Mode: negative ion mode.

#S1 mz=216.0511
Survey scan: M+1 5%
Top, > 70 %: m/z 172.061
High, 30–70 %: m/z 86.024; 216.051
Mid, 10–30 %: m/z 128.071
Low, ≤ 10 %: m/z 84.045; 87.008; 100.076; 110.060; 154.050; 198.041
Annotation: Ion C8H10NO6-, likely [M-H]- of C8H11NO6; structure open. Class: Carboxylic acids and derivatives. It comes off at 600 s.
Peak assignments: m/z 154.050 C7H8NO3- loss of CH2O3 | m/z 172.061 C7H10NO4- loss of CO2 | m/z 198.041 C8H8NO5- loss of H2O | m/z 216.051 precursor
Possible structures for C8H11NO6 [M-H]- (probability): 2-(2-oxopropanoylamino)pentanedioic acid, CC(=O)C(=O)NC(CCC(=O)O)C(=O)O, p=34% | O=C(O)CCCNC(=O)C(=O)CC(=O)O (in silico), p=13% | something else, p=53%

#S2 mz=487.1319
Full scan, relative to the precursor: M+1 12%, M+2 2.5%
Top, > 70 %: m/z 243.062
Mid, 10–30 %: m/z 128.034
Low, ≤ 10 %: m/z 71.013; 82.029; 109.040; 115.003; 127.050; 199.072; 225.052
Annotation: Composition C18H23N4O12-; not identified further. Another ion of the same compound would help confirm this. It comes off at 687 s.
Peak assignments: m/z 199.072 C8H11N2O4- | m/z 243.062 C9H11N2O6-

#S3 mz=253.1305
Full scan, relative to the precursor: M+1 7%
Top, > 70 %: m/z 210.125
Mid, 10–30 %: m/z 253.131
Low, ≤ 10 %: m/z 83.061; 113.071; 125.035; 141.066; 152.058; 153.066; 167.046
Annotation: Ion C11H17N4O3-, likely [M-H]- of C11H18N4O3; structure open. It comes off at 299 s.
Peak assignments: m/z 210.125 C10H16N3O2- loss of HNCO | m/z 253.131 precursor
Possible structures for C11H18N4O3 [M-H]- (probability): NC(=O)CN1CCC(NC(=O)C2CCCN2)C1=O, p=7% | NC(=O)NCCCC1NC(=O)C2CCCN2C1=O (in silico), p=3% | something else, p=90%

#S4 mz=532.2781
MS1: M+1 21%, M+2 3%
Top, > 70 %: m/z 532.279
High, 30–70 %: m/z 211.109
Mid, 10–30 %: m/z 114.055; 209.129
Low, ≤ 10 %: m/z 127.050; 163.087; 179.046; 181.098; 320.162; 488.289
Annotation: Ion C26H38N5O7-, likely [M-H]- of C26H39N5O7; structure open. Class: Polypeptides. It comes off at 281 s.
Peak assignments: m/z 163.087 C9H11N2O- | m/z 179.046 C8H7N2O3- | m/z 181.098 C9H13N2O2- | m/z 209.129 C11H17N2O2- | m/z 211.109 C10H15N2O3- | m/z 320.162 C16H22N3O4- | m/z 488.289 C25H38N5O5- loss of CO2 | m/z 532.279 precursor
Possible structures for C26H39N5O7 [M-H]- (probability): CC(C)CC(NC(=O)C1CCCN1C(=O)C1CCC(=O)N1)C(=O)N1CCCC1C(=O)N1CCCC1C(=O)O (in silico), p=17% | CCC(C)C(NC(=O)C1CCCN1C(=O)C1CCC(=O)N1)C(=O)N1CCCC1C(=O)N1CCCC1C(=O)O (in silico), p=3% | something else, p=80%

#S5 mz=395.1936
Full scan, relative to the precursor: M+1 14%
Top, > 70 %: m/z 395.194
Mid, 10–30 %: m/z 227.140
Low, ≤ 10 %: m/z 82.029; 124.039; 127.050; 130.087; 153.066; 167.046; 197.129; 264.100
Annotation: Composition C18H27N4O6-; not identified further. Class: Polypeptides. It comes off at 222 s.
Peak assignments: m/z 124.039 C4H4N4O-• | m/z 153.066 C7H9N2O2- | m/z 167.046 C7H7N2O3- | m/z 197.129 C10H17N2O2- | m/z 227.140 C11H19N2O3- | m/z 264.100 C12H14N3O4- | m/z 395.194 precursor

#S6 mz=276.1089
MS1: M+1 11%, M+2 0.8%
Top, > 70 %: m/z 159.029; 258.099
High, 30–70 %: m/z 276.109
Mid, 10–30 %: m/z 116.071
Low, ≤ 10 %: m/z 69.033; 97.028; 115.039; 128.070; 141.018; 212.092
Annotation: Ion C11H18NO7-, likely [M-H]- of C11H19NO7; structure open. Class: Carboxylic acids and derivatives. It comes off at 508 s.
Peak assignments: m/z 159.029 C6H7O5- | m/z 212.092 C10H14NO4- loss of CH2O2 + H2O | m/z 258.099 C11H16NO6- loss of H2O | m/z 276.109 precursor
Possible structures for C11H19NO7 [M-H]- (probability): CC(C)C(NC(=O)C(O)CC(C)(O)C(=O)O)C(=O)O (in silico), p=15% | CC(C)C(NC(=O)C(C)(O)CC(O)C(=O)O)C(=O)O (in silico), p=4% | something else, p=81%

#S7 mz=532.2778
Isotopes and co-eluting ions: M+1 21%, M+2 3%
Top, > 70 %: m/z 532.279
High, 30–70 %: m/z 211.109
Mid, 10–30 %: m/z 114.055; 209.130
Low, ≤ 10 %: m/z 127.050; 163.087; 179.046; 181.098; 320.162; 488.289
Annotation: Composition C26H38N5O7-; not identified further. Class: Polypeptides. It comes off at 218 s.
Peak assignments: m/z 163.087 C9H11N2O- | m/z 179.046 C8H7N2O3- | m/z 181.098 C9H13N2O2- | m/z 209.130 C11H17N2O2- | m/z 211.109 C10H15N2O3- | m/z 320.162 C16H22N3O4- | m/z 488.289 C25H38N5O5- loss of CO2 | m/z 532.279 precursor

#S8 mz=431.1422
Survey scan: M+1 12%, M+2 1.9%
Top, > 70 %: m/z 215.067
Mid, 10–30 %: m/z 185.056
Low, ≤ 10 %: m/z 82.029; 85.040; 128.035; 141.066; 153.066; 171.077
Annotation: Composition C16H23N4O10-; not identified further. Class: Carboxylic acids and derivatives. Another ion of the same compound would help confirm this. It comes off at 505 s.
Peak assignments: m/z 185.056 C7H9N2O4- | m/z 215.067 C8H11N2O5-

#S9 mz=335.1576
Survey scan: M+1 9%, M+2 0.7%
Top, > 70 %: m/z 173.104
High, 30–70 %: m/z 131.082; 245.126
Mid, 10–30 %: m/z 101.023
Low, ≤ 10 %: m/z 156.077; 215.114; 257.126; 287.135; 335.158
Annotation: Ion C12H23N4O7-, likely [M-H]- of C12H24N4O7; structure open. Class: Carboxylic acids and derivatives. It comes off at 838 s.
Peak assignments: m/z 173.104 C6H13N4O2- | m/z 245.126 C9H17N4O4- loss of C3H6O3 | m/z 335.158 precursor
Possible structures for C12H24N4O7 [M-H]- (probability): NC(N)=NCCCC(NCC(=O)C(O)C(O)C(O)CO)C(=O)O, p=9% | NC(N)=NCCCC(N)C(=O)OCC(=O)C(O)C(O)C(O)CO, p=9% | N2-Fructopyranosylarginine, N=C(N)NCCCC(NCC1(O)OCC(O)C(O)C1O)C(=O)O, p=3% | something else, p=79%

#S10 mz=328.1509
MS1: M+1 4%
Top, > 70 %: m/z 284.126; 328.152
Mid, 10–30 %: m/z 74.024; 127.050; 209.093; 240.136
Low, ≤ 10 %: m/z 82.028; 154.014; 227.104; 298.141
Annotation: Ion C14H22N3O6-, likely [M-H]- of C14H23N3O6; structure open. Class: Polypeptides. It comes off at 319 s.
Peak assignments: m/z 209.093 C10H13N2O3- | m/z 227.104 C10H15N2O4- | m/z 240.136 C11H18N3O3- loss of C3H4O3 | m/z 284.126 C12H18N3O5- loss of C2H4O | m/z 298.141 C13H20N3O5- loss of CH2O | m/z 328.152 precursor
Possible structures for C14H23N3O6 [M-H]- (probability): CC(C)C(NC(=O)C1CCC(=O)N1)C(=O)NC(C(=O)O)C(C)O (in silico), p=16% | something else, p=84%

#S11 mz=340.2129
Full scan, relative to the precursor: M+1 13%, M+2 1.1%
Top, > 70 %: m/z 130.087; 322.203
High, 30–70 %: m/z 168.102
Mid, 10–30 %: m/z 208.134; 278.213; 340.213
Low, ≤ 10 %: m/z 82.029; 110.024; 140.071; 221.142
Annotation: Ion C18H30NO5-, likely [M-H]- of C18H31NO5; structure open. Class: Carboxylic acids and derivatives. It comes off at 199 s.
Peak assignments: m/z 140.071 C7H10NO2- | m/z 168.102 C9H14NO2- | m/z 208.134 C12H18NO2- | m/z 278.213 C17H28NO2- loss of CH2O3 | m/z 322.203 C18H28NO4- loss of H2O | m/z 340.213 precursor

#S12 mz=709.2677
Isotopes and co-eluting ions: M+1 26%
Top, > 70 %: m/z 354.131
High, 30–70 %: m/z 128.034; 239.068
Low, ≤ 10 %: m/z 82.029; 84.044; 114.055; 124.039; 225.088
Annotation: Composition C30H41N6O14-; not identified further. Another ion of the same compound would help confirm this. It comes off at 605 s.
Peak assignments: m/z 239.068 C10H11N2O5- | m/z 354.131 C15H20N3O7-

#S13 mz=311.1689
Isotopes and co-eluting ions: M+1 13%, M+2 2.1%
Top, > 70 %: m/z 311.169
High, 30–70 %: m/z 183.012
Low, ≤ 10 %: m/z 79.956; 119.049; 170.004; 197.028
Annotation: Neutral formula C17H28O3S ([M-H]-); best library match C11-LAS, SMILES CCCCCCC(CCCC)c1ccc(S(=O)(=O)O)cc1. The spectrum does not place double bonds or branches. Class: Benzenoids > Benzene and substituted derivatives. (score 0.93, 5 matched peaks). It comes off at 162 s.
Peak assignments: m/z 183.012 C8H7O3S- | m/z 197.028 C9H9O3S- | m/z 311.169 precursor

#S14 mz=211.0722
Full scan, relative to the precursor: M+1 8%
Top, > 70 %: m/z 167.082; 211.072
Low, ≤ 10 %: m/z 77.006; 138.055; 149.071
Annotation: Ion C9H11N2O4-, likely [M-H]- of C9H12N2O4; structure open. It comes off at 352 s.
Peak assignments: m/z 167.082 C8H11N2O2- loss of CO2 | m/z 211.072 precursor

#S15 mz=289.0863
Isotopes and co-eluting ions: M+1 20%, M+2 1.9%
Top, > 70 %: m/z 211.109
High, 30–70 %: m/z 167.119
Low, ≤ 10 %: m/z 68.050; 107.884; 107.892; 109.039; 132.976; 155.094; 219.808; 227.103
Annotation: Formula C11H18N2O5S ([M-H]-), rings plus double bonds: 4. No structure assigned. It comes off at 482 s.
Peak assignments: m/z 167.119 C9H15N2O- | m/z 211.109 C10H15N2O3- loss of CH2O2S

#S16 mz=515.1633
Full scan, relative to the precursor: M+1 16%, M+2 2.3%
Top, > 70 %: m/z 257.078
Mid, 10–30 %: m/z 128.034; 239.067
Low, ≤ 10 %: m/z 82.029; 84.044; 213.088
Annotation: Composition C20H27N4O12-; not identified further. Class: Carboxylic acids and derivatives. Another ion of the same compound would help confirm this. It comes off at 673 s.
Peak assignments: m/z 239.067 C10H11N2O5- | m/z 257.078 C10H13N2O6-

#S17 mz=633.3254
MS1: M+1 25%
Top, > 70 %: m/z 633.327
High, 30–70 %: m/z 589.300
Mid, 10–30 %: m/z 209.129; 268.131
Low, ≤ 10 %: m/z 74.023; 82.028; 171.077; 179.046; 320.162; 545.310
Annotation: Ion C30H45N6O9-, likely [M-H]- of C30H46N6O9; structure open. Class: Polypeptides. It comes off at 215 s.
Peak assignments: m/z 179.046 C8H7N2O3- | m/z 209.129 C11H17N2O2- | m/z 268.131 C12H18N3O4- | m/z 320.162 C16H22N3O4- | m/z 545.310 C27H41N6O6- loss of C3H4O3 | m/z 589.300 C28H41N6O8- loss of C2H4O | m/z 633.327 precursor
Possible structures for C30H46N6O9 [M-H]- (probability): CC(C)CC(NC(=O)C1CCCN1C(=O)C1CCC(=O)N1)C(=O)N1CCCC1C(=O)N1CCCC1C(=O)NC(C(=O)O)C(C)O (in silico), p=15% | CCC(C)C(NC(=O)C1CCCN1C(=O)C1CCC(=O)N1)C(=O)N1CCCC1C(=O)N1CCCC1C(=O)NC(C(=O)O)C(C)O (in silico), p=7% | something else, p=78%

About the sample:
Sample origin: Homo sapiens
Instrument: Thermo Q Exactive HF hybrid Orbitrap
Time: infancy
Clinical group: peanut allergic
Material: feces
Sample: chromatography: HILIC; SeQuant ZIC-pHILIC (150 x 2.1 mm,5um); allergic infant: Allergic infant
Title: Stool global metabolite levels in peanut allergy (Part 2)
